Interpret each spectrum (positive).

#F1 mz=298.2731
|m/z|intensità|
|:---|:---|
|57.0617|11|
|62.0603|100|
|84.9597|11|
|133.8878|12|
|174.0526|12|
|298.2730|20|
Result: NAE 16:1, C18H35NO2, [M+H]+; N-acylethanolamine by its class-specific fragments. tR 406 s.
Peak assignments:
m/z 62.0603 C2H8NO+
m/z 298.2730 precursor

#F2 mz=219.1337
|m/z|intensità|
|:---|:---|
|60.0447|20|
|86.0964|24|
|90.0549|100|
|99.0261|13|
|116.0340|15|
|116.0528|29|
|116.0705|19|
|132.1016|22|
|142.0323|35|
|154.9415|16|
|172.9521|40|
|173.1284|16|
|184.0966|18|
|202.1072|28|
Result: Composition C9H19N2O4+; not identified further. Class: Carboxylic acids and derivatives. Estimated probability 0.98. tR 30 s.
Peak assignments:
m/z 60.0447 C2H6NO+ (C7H13NO3 lost)
m/z 86.0964 C5H12N+ (C4H7NO4 lost)
m/z 90.0549 C3H8NO2+ (C6H11NO2 lost)
m/z 116.0340 C4H6NO3+ (C5H13NO lost)
m/z 116.0705 C5H10NO2+ (C4H9NO2 lost)
m/z 132.1016 C6H14NO2+ (C3H5NO2 lost)
m/z 173.1284 C8H17N2O2+ (CH2O2 lost)
m/z 184.0966 C9H14NO3+ (H2O + NH3 lost)
m/z 202.1072 C9H16NO4+ (NH3 lost)

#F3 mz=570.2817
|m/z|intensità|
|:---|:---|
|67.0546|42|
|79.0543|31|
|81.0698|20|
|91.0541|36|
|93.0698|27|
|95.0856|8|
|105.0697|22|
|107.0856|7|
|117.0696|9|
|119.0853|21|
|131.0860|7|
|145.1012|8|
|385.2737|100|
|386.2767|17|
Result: Composition C28H45NO9P+; not identified further. Class: Glycerophospholipids. Estimated probability 1.00. tR 353 s.
Peak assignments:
m/z 67.0546 C5H7+
m/z 79.0543 C6H7+
m/z 81.0698 C6H9+
m/z 91.0541 C7H7+
m/z 93.0698 C7H9+
m/z 95.0856 C7H11+
m/z 105.0697 C8H9+
m/z 107.0856 C8H11+
m/z 117.0696 C9H9+
m/z 119.0853 C9H11+
m/z 131.0860 C10H11+
m/z 145.1012 C11H13+
m/z 385.2737 C25H37O3+ (C3H8NO6P lost)

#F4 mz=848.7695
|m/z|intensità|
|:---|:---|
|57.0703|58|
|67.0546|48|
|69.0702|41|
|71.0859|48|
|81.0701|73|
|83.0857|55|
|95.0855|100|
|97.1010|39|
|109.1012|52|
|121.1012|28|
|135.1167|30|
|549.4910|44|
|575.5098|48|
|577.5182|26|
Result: Composition C53H102NO6+; not identified further. Class: Glycerolipids. Estimated probability 0.91. tR 639 s.
Peak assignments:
m/z 57.0703 C4H9+
m/z 67.0546 C5H7+
m/z 69.0702 C5H9+
m/z 71.0859 C5H11+
m/z 81.0701 C6H9+
m/z 83.0857 C6H11+
m/z 95.0855 C7H11+
m/z 97.1010 C7H13+
m/z 109.1012 C8H13+
m/z 121.1012 C9H13+
m/z 135.1167 C10H15+
m/z 577.5182 C37H69O4+

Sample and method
Sample origin: Mus musculus
Acquired on: Q Exactive
Preparation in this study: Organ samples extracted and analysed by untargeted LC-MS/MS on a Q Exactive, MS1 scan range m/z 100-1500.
Material: brain
Sex: female
Data set: ABX 3D Mouse Plates 22-28
Accession: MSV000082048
